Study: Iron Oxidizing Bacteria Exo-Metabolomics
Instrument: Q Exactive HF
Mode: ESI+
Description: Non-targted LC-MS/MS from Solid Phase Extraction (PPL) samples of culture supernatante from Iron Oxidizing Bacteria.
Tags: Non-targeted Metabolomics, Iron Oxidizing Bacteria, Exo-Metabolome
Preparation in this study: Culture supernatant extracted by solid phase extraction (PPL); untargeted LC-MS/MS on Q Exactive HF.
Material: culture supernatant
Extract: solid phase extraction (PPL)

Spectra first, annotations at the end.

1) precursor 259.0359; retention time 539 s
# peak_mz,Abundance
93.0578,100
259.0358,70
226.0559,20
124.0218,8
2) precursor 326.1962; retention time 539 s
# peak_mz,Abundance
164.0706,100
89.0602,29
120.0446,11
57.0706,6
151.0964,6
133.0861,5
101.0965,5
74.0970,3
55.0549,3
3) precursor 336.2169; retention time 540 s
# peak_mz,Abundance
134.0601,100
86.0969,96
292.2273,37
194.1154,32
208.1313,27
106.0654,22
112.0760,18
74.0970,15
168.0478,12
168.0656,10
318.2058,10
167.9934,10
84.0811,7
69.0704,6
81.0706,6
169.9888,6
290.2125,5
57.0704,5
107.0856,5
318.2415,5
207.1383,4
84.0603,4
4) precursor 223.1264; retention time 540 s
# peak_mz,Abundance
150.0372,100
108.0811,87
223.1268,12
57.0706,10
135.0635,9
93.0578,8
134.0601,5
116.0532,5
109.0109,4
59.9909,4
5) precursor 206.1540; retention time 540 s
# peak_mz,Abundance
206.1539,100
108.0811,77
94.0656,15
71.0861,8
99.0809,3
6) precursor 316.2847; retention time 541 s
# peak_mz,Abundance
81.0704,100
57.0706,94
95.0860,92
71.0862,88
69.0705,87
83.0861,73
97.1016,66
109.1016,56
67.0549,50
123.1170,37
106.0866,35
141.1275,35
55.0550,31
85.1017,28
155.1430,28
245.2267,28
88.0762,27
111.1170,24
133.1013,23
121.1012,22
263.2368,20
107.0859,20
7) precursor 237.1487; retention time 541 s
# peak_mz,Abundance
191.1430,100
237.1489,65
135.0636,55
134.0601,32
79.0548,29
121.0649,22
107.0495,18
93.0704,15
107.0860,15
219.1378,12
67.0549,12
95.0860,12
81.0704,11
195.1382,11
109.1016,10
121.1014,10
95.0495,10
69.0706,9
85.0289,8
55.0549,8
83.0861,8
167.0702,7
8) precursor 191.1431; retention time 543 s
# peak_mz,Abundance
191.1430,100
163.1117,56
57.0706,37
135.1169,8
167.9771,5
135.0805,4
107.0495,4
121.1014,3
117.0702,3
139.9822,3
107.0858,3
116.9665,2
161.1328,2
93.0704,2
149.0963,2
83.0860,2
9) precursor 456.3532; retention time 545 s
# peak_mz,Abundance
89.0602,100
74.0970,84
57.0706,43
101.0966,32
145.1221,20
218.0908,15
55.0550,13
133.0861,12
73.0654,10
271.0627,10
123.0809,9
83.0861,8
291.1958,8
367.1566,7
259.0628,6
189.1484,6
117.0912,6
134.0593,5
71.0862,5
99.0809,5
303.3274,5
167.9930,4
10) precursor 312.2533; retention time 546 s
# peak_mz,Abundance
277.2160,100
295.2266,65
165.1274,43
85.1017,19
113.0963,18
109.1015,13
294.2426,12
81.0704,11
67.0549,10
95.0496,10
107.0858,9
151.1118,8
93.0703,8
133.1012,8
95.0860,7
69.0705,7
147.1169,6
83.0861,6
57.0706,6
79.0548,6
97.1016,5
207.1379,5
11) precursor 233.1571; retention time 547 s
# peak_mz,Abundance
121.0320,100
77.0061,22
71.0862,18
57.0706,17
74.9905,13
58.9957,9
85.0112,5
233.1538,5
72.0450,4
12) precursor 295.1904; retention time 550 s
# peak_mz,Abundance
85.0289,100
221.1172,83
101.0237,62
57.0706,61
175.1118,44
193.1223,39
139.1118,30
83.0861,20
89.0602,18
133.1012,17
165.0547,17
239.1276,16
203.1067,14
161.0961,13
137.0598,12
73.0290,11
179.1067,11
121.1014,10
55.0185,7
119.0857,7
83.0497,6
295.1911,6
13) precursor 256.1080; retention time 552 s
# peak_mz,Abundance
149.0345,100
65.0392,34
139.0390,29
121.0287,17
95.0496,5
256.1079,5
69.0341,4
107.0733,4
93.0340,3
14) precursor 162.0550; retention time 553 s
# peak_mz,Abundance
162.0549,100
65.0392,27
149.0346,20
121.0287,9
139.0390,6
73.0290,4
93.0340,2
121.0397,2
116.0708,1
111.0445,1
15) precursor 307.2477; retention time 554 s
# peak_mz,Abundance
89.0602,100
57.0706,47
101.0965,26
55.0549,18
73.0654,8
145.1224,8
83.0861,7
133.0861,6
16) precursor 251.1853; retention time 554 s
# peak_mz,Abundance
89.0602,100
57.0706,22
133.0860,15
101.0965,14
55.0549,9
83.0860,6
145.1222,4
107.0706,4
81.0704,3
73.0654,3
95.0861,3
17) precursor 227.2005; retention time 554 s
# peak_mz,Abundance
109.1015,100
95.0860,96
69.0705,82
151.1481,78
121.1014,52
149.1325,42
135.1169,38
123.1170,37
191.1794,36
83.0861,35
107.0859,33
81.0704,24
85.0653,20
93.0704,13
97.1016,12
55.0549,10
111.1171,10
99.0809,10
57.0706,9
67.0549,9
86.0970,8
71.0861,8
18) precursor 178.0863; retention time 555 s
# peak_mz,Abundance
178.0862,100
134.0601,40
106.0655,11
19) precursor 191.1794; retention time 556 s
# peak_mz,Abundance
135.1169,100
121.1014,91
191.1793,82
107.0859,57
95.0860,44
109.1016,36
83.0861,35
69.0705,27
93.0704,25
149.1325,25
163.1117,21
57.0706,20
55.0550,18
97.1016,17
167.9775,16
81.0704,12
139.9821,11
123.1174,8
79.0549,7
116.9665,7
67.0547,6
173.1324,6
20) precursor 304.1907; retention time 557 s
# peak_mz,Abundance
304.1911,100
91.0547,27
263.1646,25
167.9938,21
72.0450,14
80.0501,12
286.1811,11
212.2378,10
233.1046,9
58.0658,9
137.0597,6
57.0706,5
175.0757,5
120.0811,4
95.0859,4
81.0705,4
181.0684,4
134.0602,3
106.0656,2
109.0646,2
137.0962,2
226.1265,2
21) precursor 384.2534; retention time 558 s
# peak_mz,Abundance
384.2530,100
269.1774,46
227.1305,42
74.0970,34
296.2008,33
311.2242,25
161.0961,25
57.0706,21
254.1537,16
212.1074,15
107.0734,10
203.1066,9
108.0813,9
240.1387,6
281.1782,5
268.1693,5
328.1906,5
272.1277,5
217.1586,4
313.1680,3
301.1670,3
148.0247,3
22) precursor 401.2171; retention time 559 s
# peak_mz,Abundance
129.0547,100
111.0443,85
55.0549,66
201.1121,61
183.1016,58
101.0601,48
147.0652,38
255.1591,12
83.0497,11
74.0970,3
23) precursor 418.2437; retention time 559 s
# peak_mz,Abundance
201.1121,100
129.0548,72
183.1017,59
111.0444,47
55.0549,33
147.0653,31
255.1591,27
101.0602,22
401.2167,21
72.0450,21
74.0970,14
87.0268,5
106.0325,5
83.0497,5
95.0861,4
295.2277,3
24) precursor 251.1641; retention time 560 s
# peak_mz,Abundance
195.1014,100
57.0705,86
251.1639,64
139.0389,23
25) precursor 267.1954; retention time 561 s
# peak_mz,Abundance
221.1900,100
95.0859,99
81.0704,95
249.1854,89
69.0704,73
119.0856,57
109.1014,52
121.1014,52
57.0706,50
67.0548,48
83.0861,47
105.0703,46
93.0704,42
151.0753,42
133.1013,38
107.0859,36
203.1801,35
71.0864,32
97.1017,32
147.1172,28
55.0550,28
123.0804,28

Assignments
1 (259.0359): Likely formula C13H10N2S2 ([M+H]+, ion C13H11N2S2+).
Ranked candidates for C13H10N2S2 [M+H]+: 0.10 4-(1,3-benzothiazol-2-ylsulfanyl)aniline, Nc1ccc(Sc2nc3ccccc3s2)cc1; 0.90 other
2 (326.1962): Ion formula C17H28NO5+; adduct and structure open.
3 (336.2169): Fragment formulas: 134.0601 C8H8NO+, 86.0969 C5H12N+. Ion formula C19H30NO4+; adduct and structure open.
4 (223.1264): Likely formula C12H18N2S ([M+H]+, ion C12H19N2S+).
Ranked candidates for C12H18N2S [M+H]+: 0.10 1-methyl-3-(2-methylpropyl)-1-phenylthiourea, CC(C)CNC(=S)N(C)c1ccccc1; 0.05 3-butyl-1-methyl-1-phenylthiourea, CCCCNC(=S)N(C)c1ccccc1; 0.85 other
5 (206.1540): Likely formula C13H19NO ([M+H]+, ion C13H20NO+). Likely class: Benzene and substituted derivatives.
Ranked candidates for C13H19NO [M+H]+: 0.35 3-methyl-N-(4-methylphenyl)pentanamide, CCC(C)CC(=O)Nc1ccc(C)cc1; 0.11 2,3-dimethyl-N-(4-methylphenyl)butanamide, Cc1ccc(NC(=O)C(C)C(C)C)cc1; 0.08 N-(4-methylphenyl)hexanamide, CCCCCC(=O)Nc1ccc(C)cc1; 0.04 CCCCc1ccc(NC(C)=O)c(C)c1; 0.03 4-methyl-N-(4-methylphenyl)pentanamide, Cc1ccc(NC(=O)CCC(C)C)cc1; 0.39 other
6 (316.2847): Ion formula C18H38NO3+; adduct and structure open.
7 (237.1487): Main product ions: 191.1430 C13H19O+, 121.0649 C8H9O+, 79.0548 C6H7+. Ion formula C14H21O3+; adduct and structure open.
8 (191.1431): Ion formula C13H19O+; adduct and structure open. May be an in-source fragment of 7.
9 (456.3532): Ion formula C22H50NO8+; adduct and structure open. Likely class: Organooxygen compounds.
10 (312.2533): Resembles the [M+NH4]+ spectrum of 5-(1,2,4a,5-tetramethyl-7-oxo-3,4,8,8a-tetrahydro-2H-naphthalen-1-yl)-3-methylpentanoic acid (CC1=CC(=O)CC2C1(C)CCC(C)C2(C)CCC(C)CC(=O)O, m/z 338.2690); the precursor differs by -C2H2. That gives C18H30O3 ([M+NH4]+). The link is tentative.
11 (233.1571): Ion formula C12H25O2S+; adduct and structure open.
12 (295.1904): Likely formula C17H26O4 ([M+H]+, ion C17H27O4+).
13 (256.1080): C14H14N3O2+ fits the precursor and fragments; [M+H]+ of C14H13N3O2. Structure not assigned.
14 (162.0550): Ion formula C9H8NO2+; adduct and structure open.
Ranked candidates for C9H9NO3 [M+H-H2O]+: 0.12 4-Acetamidobenzoic acid, CC(=O)Nc1ccc(C(=O)O)cc1; 0.88 other
15 (307.2477): Likely formula C16H34O5 ([M+H]+, ion C16H35O5+). Likely class: Organooxygen compounds.
Ranked candidates for C16H34O5 [M+H]+: 0.47 1-[2-[2-[2-(2-butoxyethoxy)ethoxy]ethoxy]ethoxy]butane, CCCCOCCOCCOCCOCCOCCCC; 0.53 other
16 (251.1853): Likely formula C12H26O5 ([M+H]+, ion C12H27O5+). Likely class: Organooxygen compounds.
Ranked candidates for C12H26O5 [M+H]+: 0.30 Tetraethyleneglycol monobutyl ether, CCCCOCCOCCOCCOCCO; 0.70 other
17 (227.2005): Main product ions: 151.1481 C11H19+, 109.1015 C8H13+, 95.0860 C7H11+, 69.0705 C5H9+. Likely formula C14H26O2 ([M+H]+, ion C14H27O2+).
18 (178.0863): Fragments: 134.0601 C8H8NO+, 106.0655 C7H8N+. Ion formula C10H12NO2+; adduct and structure open.
19 (191.1794): Peaks explained: 135.1169 C10H15+, 121.1014 C9H13+, 107.0859 C8H11+. Ion formula C14H23+; adduct and structure open.
20 (304.1907): Fragment formulas: 263.1646 C16H23O3+, 91.0547 C7H7+, 72.0450 C3H6NO+. Ion formula C18H26NO3+; adduct and structure open.
21 (384.2534): Ion formula C24H34NO3+; adduct and structure open.
22 (401.2171): Fragments: 201.1121 C10H17O4+, 183.1016 C10H15O3+, 129.0547 C6H9O3+, 111.0443 C6H7O2+, 101.0601 C5H9O2+, 55.0549 C4H7+. Ion formula C20H33O8+; adduct and structure open. Likely class: Carboxylic acids and derivatives. May be an in-source fragment of 23.
23 (418.2437): Ion formula C20H36NO8+; adduct and structure open.
24 (251.1641): Ion formula C15H23O3+; adduct and structure open. Likely class: Benzene and substituted derivatives.
25 (267.1954): Ion formula C16H27O3+; adduct and structure open.
